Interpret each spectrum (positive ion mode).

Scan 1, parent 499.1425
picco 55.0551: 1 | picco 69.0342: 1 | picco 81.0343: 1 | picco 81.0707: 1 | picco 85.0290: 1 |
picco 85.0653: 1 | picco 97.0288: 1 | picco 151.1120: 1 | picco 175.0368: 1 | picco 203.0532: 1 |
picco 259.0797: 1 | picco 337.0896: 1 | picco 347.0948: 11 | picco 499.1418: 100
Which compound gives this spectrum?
C20H28NaO13+; most likely C20H28O13 as [M+Na]+. No structure assigned. Likely class: Organooxygen compounds. Confidence 0.95. CE 27.5.
Peak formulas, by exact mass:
499.1418 C20H28NaO13+ precursor
347.0948 C12H20NaO10+ loss of C8H8O3
337.0896 C14H18NaO8+ loss of C6H10O5
259.0797 C9H16NaO7+
203.0532 C6H12NaO6+
175.0368 C8H8NaO3+
151.1120 C10H15O+
97.0288 C5H5O2+
85.0653 C5H9O+
85.0290 C4H5O2+
81.0707 C6H9+
81.0343 C5H5O+
69.0342 C4H5O+
55.0551 C4H7+

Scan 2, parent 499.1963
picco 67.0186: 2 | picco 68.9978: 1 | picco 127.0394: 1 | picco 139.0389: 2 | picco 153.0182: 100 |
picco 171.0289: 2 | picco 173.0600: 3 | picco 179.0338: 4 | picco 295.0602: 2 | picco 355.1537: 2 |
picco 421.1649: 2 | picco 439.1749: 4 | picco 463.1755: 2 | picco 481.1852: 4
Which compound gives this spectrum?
Ion formula C27H31O9+; adduct and structure open. Likely class: Flavonoids. Confidence 0.98. CE 27.5.
Peak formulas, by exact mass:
481.1852 C27H29O8+ loss of H2O
153.0182 C7H5O4+

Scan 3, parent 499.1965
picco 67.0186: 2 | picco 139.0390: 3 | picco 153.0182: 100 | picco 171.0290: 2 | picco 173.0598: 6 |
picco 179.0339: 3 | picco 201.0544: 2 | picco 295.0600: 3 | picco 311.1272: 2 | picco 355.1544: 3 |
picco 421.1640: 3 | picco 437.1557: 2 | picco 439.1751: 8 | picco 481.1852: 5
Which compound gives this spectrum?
Ion formula C27H31O9+; adduct and structure open. Likely class: Flavonoids. Confidence 0.98. CE 27.5.
Peak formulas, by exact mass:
481.1852 C27H29O8+ loss of H2O
439.1751 C25H27O7+ loss of C2H4O2
173.0598 C11H9O2+
153.0182 C7H5O4+

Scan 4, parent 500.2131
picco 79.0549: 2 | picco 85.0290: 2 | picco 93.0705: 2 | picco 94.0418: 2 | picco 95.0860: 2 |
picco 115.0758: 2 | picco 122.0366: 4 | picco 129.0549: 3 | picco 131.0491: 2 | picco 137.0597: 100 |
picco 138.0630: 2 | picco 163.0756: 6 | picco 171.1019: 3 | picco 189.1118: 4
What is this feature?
C23H34NO11+; most likely C23H30O11 as [M+NH4]+. No structure assigned. Confidence 0.95. CE 27.5.
Peak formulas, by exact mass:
163.0756 C10H11O2+
137.0597 C8H9O2+
Chance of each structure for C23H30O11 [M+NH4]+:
12% Hovetrichoside A, COc1cc(C(CO)C(OC2OC(CO)C(O)C(O)C2O)c2ccc(O)c(OC)c2)ccc1O
11% COc1cc(C(CO)C(O)c2ccc(OC3OC(CO)C(O)C(O)C3O)c(OC)c2)ccc1O
77% something else

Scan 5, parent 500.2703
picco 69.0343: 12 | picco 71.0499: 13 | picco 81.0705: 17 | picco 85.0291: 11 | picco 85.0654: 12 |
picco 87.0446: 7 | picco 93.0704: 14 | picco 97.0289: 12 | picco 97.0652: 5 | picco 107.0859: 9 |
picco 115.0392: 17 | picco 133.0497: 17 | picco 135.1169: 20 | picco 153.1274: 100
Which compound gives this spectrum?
C21H42NO12+; most likely C21H38O12 as [M+NH4]+. No structure assigned. Confidence 0.99. CE 27.5.
Peak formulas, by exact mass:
153.1274 C10H17O+
135.1169 C10H15+
133.0497 C5H9O4+
115.0392 C5H7O3+
107.0859 C8H11+
97.0652 C6H9O+
97.0289 C5H5O2+
93.0704 C7H9+
87.0446 C4H7O2+
85.0654 C5H9O+
85.0291 C4H5O2+
81.0705 C6H9+
71.0499 C4H7O+
69.0343 C4H5O+

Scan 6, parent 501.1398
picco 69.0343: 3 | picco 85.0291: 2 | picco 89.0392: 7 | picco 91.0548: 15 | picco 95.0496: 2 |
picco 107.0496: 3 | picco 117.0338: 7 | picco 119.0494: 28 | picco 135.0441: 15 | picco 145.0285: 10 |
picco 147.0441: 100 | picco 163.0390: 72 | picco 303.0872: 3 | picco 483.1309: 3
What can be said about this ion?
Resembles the [M+H]+ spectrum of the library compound (COc1ccc(C=CC(=O)OC2C(O)CC(O)(C(=O)O)CC2OC(=O)C=Cc2ccc(O)c(O)c2)cc1O, m/z 531.1497); the precursor differs by -CH2O. Ion C25H25O11+, neutral C25H24O11. The link is tentative. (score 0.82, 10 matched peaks). CE 27.5.
Peak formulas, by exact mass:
483.1309 C25H23O10+ loss of H2O
303.0872 C16H15O6+ loss of C9H10O5
163.0390 C9H7O3+
147.0441 C9H7O2+
145.0285 C9H5O2+
135.0441 C8H7O2+
119.0494 C8H7O+
117.0338 C8H5O+
107.0496 C7H7O+
91.0548 C7H7+
89.0392 C7H5+

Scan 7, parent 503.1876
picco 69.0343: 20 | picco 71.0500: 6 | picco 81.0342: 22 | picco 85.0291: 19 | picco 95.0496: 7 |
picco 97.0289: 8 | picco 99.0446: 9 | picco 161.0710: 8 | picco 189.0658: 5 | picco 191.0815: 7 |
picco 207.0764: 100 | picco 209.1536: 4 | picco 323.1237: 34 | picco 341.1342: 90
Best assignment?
C21H31N2O12+; most likely C21H30N2O12 as [M+H]+. No structure assigned. Confidence 0.92. CE 27.5.
Peak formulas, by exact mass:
341.1342 C15H21N2O7+ loss of C6H10O5
323.1237 C15H19N2O6+ loss of C6H12O6
209.1536 C13H21O2+
207.0764 C10H11N2O3+
191.0815 C10H11N2O2+
189.0658 C10H9N2O2+
161.0710 C9H9N2O+
99.0446 C5H7O2+
97.0289 C5H5O2+
95.0496 C6H7O+
85.0291 C4H5O2+
81.0342 C5H5O+
71.0500 C4H7O+
69.0343 C4H5O+

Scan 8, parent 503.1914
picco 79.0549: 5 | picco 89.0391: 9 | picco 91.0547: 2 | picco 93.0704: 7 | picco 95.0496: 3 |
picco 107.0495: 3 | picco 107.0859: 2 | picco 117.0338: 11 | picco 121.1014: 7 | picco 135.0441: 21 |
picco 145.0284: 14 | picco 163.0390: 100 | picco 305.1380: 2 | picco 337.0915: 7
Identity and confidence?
Ion formula C26H31O10+; adduct and structure open. Likely class: Organooxygen compounds. Confidence 0.98. CE 27.5.
Peak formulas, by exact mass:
337.0915 C16H17O8+ loss of C10H14O2
163.0390 C9H7O3+
145.0284 C9H5O2+
135.0441 C8H7O2+
121.1014 C9H13+
117.0338 C8H5O+
93.0704 C7H9+
89.0391 C7H5+
79.0549 C6H7+

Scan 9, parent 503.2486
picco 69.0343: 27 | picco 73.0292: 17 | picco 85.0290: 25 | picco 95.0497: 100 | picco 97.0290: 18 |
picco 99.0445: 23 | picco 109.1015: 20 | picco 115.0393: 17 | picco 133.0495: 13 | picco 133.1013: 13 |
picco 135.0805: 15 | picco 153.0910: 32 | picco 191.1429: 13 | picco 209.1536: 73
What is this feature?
Level 3: related to the [M+H-H2O]+ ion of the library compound, CC1CCC2(O1)C(C)(C)CC(OC1OC(COC3OCC(O)(CO)C3O)C(O)C(O)C1O)CC2(C)O, with -H2 (-2.0157 Da). That gives C24H39O11+. The scaffold is a hypothesis. CE 27.5.
Peak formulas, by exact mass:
209.1536 C13H21O2+
191.1429 C13H19O+
153.0910 C9H13O2+
135.0805 C9H11O+
133.1013 C10H13+
133.0495 C5H9O4+
115.0393 C5H7O3+
109.1015 C8H13+
99.0445 C5H7O2+
97.0290 C5H5O2+
95.0497 C6H7O+
85.0290 C4H5O2+
73.0292 C3H5O2+
69.0343 C4H5O+

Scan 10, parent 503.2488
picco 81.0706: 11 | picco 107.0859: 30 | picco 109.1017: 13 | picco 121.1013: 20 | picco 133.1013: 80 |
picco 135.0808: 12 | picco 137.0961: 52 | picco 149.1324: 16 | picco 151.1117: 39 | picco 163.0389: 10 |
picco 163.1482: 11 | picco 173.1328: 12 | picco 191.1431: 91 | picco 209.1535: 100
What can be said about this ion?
Ion formula C24H39O11+; adduct and structure open. Likely class: Fatty Acyls. Confidence 1.00. CE 27.5.
Peak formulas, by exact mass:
209.1535 C13H21O2+
191.1431 C13H19O+
173.1328 C13H17+
163.1482 C12H19+
163.0389 C9H7O3+
151.1117 C10H15O+
149.1324 C11H17+
137.0961 C9H13O+
135.0808 C9H11O+
133.1013 C10H13+
121.1013 C9H13+
109.1017 C8H13+
107.0859 C8H11+
81.0706 C6H9+

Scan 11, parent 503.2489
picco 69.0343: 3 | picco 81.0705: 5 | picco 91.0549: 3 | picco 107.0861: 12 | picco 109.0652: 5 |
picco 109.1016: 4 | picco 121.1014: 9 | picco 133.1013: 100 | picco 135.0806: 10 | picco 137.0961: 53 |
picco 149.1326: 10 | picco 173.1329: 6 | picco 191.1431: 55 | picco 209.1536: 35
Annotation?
Ion formula C24H39O11+; adduct and structure open. Likely class: Fatty Acyls. Confidence 1.00. CE 27.5.
Peak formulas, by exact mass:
209.1536 C13H21O2+
191.1431 C13H19O+
173.1329 C13H17+
149.1326 C11H17+
137.0961 C9H13O+
135.0806 C9H11O+
133.1013 C10H13+
121.1014 C9H13+
109.0652 C7H9O+
107.0861 C8H11+
81.0705 C6H9+

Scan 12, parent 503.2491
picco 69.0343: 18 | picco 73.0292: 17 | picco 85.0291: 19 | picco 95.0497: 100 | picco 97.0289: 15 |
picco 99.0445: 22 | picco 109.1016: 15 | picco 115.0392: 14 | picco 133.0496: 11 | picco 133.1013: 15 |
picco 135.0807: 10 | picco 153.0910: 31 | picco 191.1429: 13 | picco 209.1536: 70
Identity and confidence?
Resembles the [M+H-H2O]+ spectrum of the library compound (CC1CCC2(O1)C(C)(C)CC(OC1OC(COC3OCC(O)(CO)C3O)C(O)C(O)C1O)CC2(C)O, m/z 505.2643); the precursor differs by -H2. Ion formula C24H39O11+. Treat the relationship as a lead only. CE 27.5.
Peak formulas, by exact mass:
209.1536 C13H21O2+
191.1429 C13H19O+
153.0910 C9H13O2+
135.0807 C9H11O+
133.1013 C10H13+
133.0496 C5H9O4+
115.0392 C5H7O3+
109.1016 C8H13+
99.0445 C5H7O2+
97.0289 C5H5O2+
95.0497 C6H7O+
85.0291 C4H5O2+
73.0292 C3H5O2+
69.0343 C4H5O+

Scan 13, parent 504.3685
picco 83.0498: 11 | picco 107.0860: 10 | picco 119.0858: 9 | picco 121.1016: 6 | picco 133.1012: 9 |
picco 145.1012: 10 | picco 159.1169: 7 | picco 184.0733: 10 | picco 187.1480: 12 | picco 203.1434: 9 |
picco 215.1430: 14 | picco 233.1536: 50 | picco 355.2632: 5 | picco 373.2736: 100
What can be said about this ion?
Ion formula C30H50NO5+; adduct and structure open. Confidence 0.90. CE 27.5.
Peak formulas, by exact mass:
373.2736 C24H37O3+ loss of C6H13NO2
355.2632 C24H35O2+ loss of C6H15NO3
233.1536 C15H21O2+
215.1430 C15H19O+
203.1434 C14H19O+
187.1480 C14H19+
159.1169 C12H15+
145.1012 C11H13+
133.1012 C10H13+
121.1016 C9H13+
119.0858 C9H11+
107.0860 C8H11+
83.0498 C5H7O+

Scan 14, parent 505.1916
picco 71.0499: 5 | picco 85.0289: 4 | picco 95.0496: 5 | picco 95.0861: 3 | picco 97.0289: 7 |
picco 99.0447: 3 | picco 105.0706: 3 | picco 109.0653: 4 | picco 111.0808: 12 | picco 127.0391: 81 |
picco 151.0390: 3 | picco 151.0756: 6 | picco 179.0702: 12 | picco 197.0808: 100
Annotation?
Ion formula C22H33O13+; adduct and structure open. Likely class: Organooxygen compounds. Confidence 1.00. CE 27.5.
Peak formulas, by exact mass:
197.0808 C10H13O4+
179.0702 C10H11O3+
151.0756 C9H11O2+
127.0391 C6H7O3+
111.0808 C7H11O+
97.0289 C5H5O2+
95.0496 C6H7O+
71.0499 C4H7O+

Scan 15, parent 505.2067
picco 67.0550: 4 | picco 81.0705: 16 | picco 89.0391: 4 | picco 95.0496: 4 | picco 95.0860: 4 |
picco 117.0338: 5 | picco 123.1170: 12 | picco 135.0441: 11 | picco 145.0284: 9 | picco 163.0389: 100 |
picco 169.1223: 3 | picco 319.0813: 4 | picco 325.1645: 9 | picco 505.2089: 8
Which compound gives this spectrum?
Ion formula C26H33O10+; adduct and structure open. Likely class: Organooxygen compounds. Confidence 0.97. CE 27.5.
Peak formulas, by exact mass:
505.2089 C26H33O10+ precursor
325.1645 C17H25O6+ loss of C9H8O4
163.0389 C9H7O3+
145.0284 C9H5O2+
135.0441 C8H7O2+
123.1170 C9H15+
117.0338 C8H5O+
95.0496 C6H7O+
89.0391 C7H5+
81.0705 C6H9+
67.0550 C5H7+

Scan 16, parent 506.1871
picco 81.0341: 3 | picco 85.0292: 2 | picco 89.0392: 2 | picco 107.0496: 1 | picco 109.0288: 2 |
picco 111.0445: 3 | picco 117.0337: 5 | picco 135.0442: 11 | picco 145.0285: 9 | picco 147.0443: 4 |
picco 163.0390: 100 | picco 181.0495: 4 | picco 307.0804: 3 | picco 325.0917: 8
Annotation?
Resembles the [M+NH4]+ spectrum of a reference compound (CC1=C2C(OC3OC(CO)C(O)C(O)C3O)OC=CC2(OC2OC(C)C(O)C(O)C2O)C(=O)C1, m/z 508.2025); the precursor differs by -H2. So [M+NH4]+ of C21H28O13. The formula is firmer than the structure. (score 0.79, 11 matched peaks). CE 27.5.
Peak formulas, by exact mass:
181.0495 C9H9O4+
163.0390 C9H7O3+
147.0443 C9H7O2+
145.0285 C9H5O2+
135.0442 C8H7O2+
117.0337 C8H5O+
111.0445 C6H7O2+
109.0288 C6H5O2+
107.0496 C7H7O+
85.0292 C4H5O2+
81.0341 C5H5O+

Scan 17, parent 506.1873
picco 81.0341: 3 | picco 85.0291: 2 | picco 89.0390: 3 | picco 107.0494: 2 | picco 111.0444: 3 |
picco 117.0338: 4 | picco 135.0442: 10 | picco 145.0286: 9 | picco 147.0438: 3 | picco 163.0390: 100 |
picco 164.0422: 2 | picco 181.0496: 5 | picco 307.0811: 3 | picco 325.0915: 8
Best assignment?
Level 3: related to the [M+NH4]+ ion of a known compound, CC1=C2C(OC3OC(CO)C(O)C(O)C3O)OC=CC2(OC2OC(C)C(O)C(O)C2O)C(=O)C1, with -H2 (-2.0157 Da). Likely C21H28O13, observed as [M+NH4]+. The scaffold is a hypothesis. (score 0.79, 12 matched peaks). CE 27.5.
Peak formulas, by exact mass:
181.0496 C9H9O4+
163.0390 C9H7O3+
147.0438 C9H7O2+
145.0286 C9H5O2+
135.0442 C8H7O2+
117.0338 C8H5O+
111.0444 C6H7O2+
107.0494 C7H7O+
85.0291 C4H5O2+
81.0341 C5H5O+

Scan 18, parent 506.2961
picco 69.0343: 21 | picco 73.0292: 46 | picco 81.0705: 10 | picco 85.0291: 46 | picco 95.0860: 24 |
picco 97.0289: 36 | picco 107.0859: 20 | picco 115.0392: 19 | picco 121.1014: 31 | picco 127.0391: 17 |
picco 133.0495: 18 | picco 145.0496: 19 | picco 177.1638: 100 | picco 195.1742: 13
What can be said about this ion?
C24H44NO10+; most likely C24H40O10 as [M+NH4]+. No structure assigned. Confidence 0.99. CE 27.5.
Peak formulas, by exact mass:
195.1742 C13H23O+
177.1638 C13H21+
145.0496 C6H9O4+
133.0495 C5H9O4+
127.0391 C6H7O3+
121.1014 C9H13+
115.0392 C5H7O3+
107.0859 C8H11+
97.0289 C5H5O2+
95.0860 C7H11+
85.0291 C4H5O2+
81.0705 C6H9+
73.0292 C3H5O2+
69.0343 C4H5O+

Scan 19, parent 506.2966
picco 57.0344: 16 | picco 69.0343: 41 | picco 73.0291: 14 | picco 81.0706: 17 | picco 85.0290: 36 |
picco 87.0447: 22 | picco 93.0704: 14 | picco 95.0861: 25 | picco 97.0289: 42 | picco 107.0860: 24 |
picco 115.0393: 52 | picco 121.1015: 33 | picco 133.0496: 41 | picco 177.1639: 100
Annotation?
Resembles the [M+NH4]+ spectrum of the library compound (CC(O)C=CC1C(C)CC(OC2OC(COC3OCC(O)(CO)C3O)C(O)C(O)C2O)CC1(C)C, m/z 524.3065); the precursor differs by -H2O. That gives C24H44NO10+. Treat the relationship as a lead only. CE 27.5.
Peak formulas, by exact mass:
177.1639 C13H21+
133.0496 C5H9O4+
121.1015 C9H13+
115.0393 C5H7O3+
107.0860 C8H11+
97.0289 C5H5O2+
95.0861 C7H11+
93.0704 C7H9+
87.0447 C4H7O2+
85.0290 C4H5O2+
81.0706 C6H9+
69.0343 C4H5O+
57.0344 C3H5O+

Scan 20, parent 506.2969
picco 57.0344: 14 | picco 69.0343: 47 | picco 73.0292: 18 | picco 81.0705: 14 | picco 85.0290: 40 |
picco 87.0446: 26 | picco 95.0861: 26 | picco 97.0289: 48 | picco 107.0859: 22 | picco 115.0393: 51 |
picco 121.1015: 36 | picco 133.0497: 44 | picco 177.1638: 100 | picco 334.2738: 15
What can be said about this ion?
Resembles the [M+NH4]+ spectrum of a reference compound (CC1(C)C2CC=C(COC3OC(COC4OCC(O)(CO)C4O)C(O)C(O)C3O)C1C2, m/z 464.2490); the precursor differs by +C3H6. Ion C24H44NO10+, neutral C24H40O10. Treat the relationship as a lead only. CE 27.5.
Peak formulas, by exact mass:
177.1638 C13H21+
133.0497 C5H9O4+
121.1015 C9H13+
115.0393 C5H7O3+
107.0859 C8H11+
97.0289 C5H5O2+
95.0861 C7H11+
87.0446 C4H7O2+
85.0290 C4H5O2+
81.0705 C6H9+
73.0292 C3H5O2+
69.0343 C4H5O+
57.0344 C3H5O+

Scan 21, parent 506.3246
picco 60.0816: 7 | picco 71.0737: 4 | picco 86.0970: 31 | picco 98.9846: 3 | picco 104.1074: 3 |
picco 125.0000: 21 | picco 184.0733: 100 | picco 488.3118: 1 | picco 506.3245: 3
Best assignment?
Level 3: LPC 17:2 | C25H48NO7P | [M+H]+. CE 27.5.
Peak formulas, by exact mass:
506.3245 C25H49NO7P+ precursor
184.0733 C5H15NO4P+
125.0000 C2H6O4P+
86.0970 C5H12N+
60.0816 C3H10N+

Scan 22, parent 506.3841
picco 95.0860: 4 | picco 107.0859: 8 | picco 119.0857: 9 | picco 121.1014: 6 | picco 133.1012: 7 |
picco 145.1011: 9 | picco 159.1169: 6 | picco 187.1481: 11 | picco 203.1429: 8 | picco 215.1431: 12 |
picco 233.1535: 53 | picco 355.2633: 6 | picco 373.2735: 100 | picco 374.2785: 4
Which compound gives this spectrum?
Ion formula C30H52NO5+; adduct and structure open. Confidence 1.00. CE 27.5.
Peak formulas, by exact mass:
373.2735 C24H37O3+ loss of C6H15NO2
233.1535 C15H21O2+
215.1431 C15H19O+
203.1429 C14H19O+
187.1481 C14H19+
159.1169 C12H15+
145.1011 C11H13+
133.1012 C10H13+
121.1014 C9H13+
119.0857 C9H11+
107.0859 C8H11+
95.0860 C7H11+

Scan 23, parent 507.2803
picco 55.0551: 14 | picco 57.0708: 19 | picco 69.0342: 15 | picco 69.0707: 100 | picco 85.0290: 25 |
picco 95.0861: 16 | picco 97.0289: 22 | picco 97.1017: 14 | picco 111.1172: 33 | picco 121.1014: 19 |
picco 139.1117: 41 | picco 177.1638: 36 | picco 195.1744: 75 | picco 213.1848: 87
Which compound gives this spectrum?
Ion formula C24H43O11+; adduct and structure open. Confidence 1.00. CE 27.5.
Peak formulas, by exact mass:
213.1848 C13H25O2+
195.1744 C13H23O+
177.1638 C13H21+
139.1117 C9H15O+
121.1014 C9H13+
111.1172 C8H15+
97.1017 C7H13+
97.0289 C5H5O2+
95.0861 C7H11+
85.0290 C4H5O2+
69.0707 C5H9+
69.0342 C4H5O+
57.0708 C4H9+
55.0551 C4H7+

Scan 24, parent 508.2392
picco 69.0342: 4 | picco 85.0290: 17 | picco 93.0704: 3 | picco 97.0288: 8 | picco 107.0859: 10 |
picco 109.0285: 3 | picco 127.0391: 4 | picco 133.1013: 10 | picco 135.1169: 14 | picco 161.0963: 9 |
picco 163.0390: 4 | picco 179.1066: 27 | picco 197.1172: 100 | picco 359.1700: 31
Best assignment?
C22H38NO12+; most likely C22H34O12 as [M+NH4]+. No structure assigned. Likely class: Organooxygen compounds. Confidence 0.96. CE 27.5.
Peak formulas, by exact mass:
359.1700 C17H27O8+ loss of C5H11NO4
197.1172 C11H17O3+
179.1066 C11H15O2+
161.0963 C11H13O+
135.1169 C10H15+
133.1013 C10H13+
107.0859 C8H11+
97.0288 C5H5O2+
85.0290 C4H5O2+
69.0342 C4H5O+

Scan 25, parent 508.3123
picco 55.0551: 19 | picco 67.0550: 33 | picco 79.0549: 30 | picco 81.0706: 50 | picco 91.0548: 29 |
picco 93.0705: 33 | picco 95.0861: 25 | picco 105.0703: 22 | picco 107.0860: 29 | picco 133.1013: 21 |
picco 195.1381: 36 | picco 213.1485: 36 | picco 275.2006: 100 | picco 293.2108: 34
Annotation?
C24H46NO10+; most likely C24H42O10 as [M+NH4]+. No structure assigned. Confidence 0.94. CE 27.5.
Peak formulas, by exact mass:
275.2006 C18H27O2+
213.1485 C12H21O3+
195.1381 C12H19O2+
133.1013 C10H13+
107.0860 C8H11+
105.0703 C8H9+
95.0861 C7H11+
93.0705 C7H9+
91.0548 C7H7+
81.0706 C6H9+
79.0549 C6H7+
67.0550 C5H7+
55.0551 C4H7+

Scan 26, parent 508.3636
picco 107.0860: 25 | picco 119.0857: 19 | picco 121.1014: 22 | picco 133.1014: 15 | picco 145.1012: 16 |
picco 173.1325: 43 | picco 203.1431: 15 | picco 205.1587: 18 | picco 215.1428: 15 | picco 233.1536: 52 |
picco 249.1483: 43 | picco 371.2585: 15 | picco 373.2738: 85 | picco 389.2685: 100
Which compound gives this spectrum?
Ion formula probably C29H50NO6+. Confidence 0.69. CE 27.5.
Peak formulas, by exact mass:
389.2685 C24H37O4+ loss of C5H13NO2
373.2738 C24H37O3+ loss of C5H13NO3
249.1483 C15H21O3+
233.1536 C15H21O2+
215.1428 C15H19O+
205.1587 C14H21O+
203.1431 C14H19O+
173.1325 C13H17+
145.1012 C11H13+
133.1014 C10H13+
121.1014 C9H13+
119.0857 C9H11+
107.0860 C8H11+

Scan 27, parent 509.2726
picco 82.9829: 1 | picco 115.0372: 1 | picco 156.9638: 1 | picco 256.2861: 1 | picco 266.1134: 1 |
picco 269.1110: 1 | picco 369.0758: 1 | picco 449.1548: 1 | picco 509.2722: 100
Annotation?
Unassigned. CE 27.5.

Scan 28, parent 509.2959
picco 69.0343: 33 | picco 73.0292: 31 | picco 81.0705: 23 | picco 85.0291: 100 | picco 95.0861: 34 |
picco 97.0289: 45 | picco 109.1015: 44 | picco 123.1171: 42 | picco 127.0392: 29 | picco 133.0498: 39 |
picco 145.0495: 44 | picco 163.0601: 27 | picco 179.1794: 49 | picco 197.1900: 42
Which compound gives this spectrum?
C24H45O11+; most likely C24H44O11 as [M+H]+. No structure assigned. Confidence 0.95. CE 27.5.
Peak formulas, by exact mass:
197.1900 C13H25O+
179.1794 C13H23+
163.0601 C6H11O5+
145.0495 C6H9O4+
133.0498 C5H9O4+
127.0392 C6H7O3+
123.1171 C9H15+
109.1015 C8H13+
97.0289 C5H5O2+
95.0861 C7H11+
85.0291 C4H5O2+
81.0705 C6H9+
73.0292 C3H5O2+
69.0343 C4H5O+

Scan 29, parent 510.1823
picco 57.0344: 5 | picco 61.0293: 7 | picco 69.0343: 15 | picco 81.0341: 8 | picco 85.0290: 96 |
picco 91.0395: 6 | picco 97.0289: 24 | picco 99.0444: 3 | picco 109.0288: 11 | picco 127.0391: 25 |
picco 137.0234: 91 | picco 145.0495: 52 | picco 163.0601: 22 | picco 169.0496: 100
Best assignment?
C20H32NO14+; most likely C20H28O14 as [M+NH4]+. No structure assigned. Confidence 0.98. CE 27.5.
Peak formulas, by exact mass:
169.0496 C8H9O4+
163.0601 C6H11O5+
145.0495 C6H9O4+
137.0234 C7H5O3+
127.0391 C6H7O3+
109.0288 C6H5O2+
97.0289 C5H5O2+
91.0395 C3H7O3+
85.0290 C4H5O2+
81.0341 C5H5O+
69.0343 C4H5O+
61.0293 C2H5O2+
57.0344 C3H5O+

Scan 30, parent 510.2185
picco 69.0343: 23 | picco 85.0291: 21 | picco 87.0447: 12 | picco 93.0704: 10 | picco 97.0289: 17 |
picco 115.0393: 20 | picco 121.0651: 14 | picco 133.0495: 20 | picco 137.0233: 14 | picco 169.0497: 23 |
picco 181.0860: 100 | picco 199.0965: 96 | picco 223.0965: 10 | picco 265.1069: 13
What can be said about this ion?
C21H36NO13+; most likely C21H32O13 as [M+NH4]+. No structure assigned. Confidence 0.87. CE 27.5.
Peak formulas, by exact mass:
265.1069 C14H17O5+
223.0965 C12H15O4+
199.0965 C10H15O4+
181.0860 C10H13O3+
169.0497 C8H9O4+
137.0233 C7H5O3+
133.0495 C5H9O4+
121.0651 C8H9O+
115.0393 C5H7O3+
97.0289 C5H5O2+
93.0704 C7H9+
87.0447 C4H7O2+
85.0291 C4H5O2+
69.0343 C4H5O+

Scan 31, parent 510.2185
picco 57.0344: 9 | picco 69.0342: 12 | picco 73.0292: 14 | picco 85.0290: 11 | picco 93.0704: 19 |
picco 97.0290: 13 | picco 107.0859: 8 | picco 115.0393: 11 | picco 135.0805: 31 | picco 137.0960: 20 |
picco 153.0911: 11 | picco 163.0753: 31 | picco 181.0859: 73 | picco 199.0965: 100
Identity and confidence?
C21H36NO13+; most likely C21H32O13 as [M+NH4]+. No structure assigned. Likely class: Prenol lipids. Confidence 0.99. CE 27.5.
Peak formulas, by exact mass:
199.0965 C10H15O4+
181.0859 C10H13O3+
163.0753 C10H11O2+
153.0911 C9H13O2+
137.0960 C9H13O+
135.0805 C9H11O+
115.0393 C5H7O3+
107.0859 C8H11+
97.0290 C5H5O2+
93.0704 C7H9+
85.0290 C4H5O2+
73.0292 C3H5O2+
69.0342 C4H5O+
57.0344 C3H5O+
Chance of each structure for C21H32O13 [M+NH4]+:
13% CC1CCC2C(C(=O)O)=COC(OC3OC(COC4OCC(O)C(O)C4O)C(O)C(O)C3O)C12 (in silico)
87% something else

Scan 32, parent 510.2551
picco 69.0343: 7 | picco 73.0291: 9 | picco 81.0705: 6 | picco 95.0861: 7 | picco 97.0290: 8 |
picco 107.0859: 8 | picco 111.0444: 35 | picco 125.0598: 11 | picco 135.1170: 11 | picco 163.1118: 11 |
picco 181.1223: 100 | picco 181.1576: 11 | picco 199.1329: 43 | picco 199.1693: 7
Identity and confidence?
C22H40NO12+; most likely C22H36O12 as [M+NH4]+. No structure assigned. Confidence 0.98. CE 27.5.
Peak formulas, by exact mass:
199.1693 C12H23O2+
199.1329 C11H19O3+
181.1223 C11H17O2+
163.1118 C11H15O+
135.1170 C10H15+
125.0598 C7H9O2+
111.0444 C6H7O2+
107.0859 C8H11+
97.0290 C5H5O2+
95.0861 C7H11+
81.0705 C6H9+
73.0291 C3H5O2+
69.0343 C4H5O+

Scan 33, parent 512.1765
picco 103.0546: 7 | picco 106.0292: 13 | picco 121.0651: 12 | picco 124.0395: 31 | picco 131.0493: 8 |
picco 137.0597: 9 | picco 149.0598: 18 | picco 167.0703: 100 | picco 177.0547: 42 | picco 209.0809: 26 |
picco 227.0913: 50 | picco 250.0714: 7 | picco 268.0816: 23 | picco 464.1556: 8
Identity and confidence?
C23H30NO12+; most likely C23H29NO12 as [M+H]+. No structure assigned. Confidence 0.94. CE 27.5.
Peak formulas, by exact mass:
464.1556 C22H26NO10+ loss of CH4O2
268.0816 C12H14NO6+
250.0714 C12H12NO5+
227.0913 C11H15O5+
209.0809 C11H13O4+
177.0547 C10H9O3+
167.0703 C9H11O3+
149.0598 C9H9O2+
137.0597 C8H9O2+
131.0493 C9H7O+
124.0395 C6H6NO2+
121.0651 C8H9O+
106.0292 C6H4NO+
103.0546 C8H7+
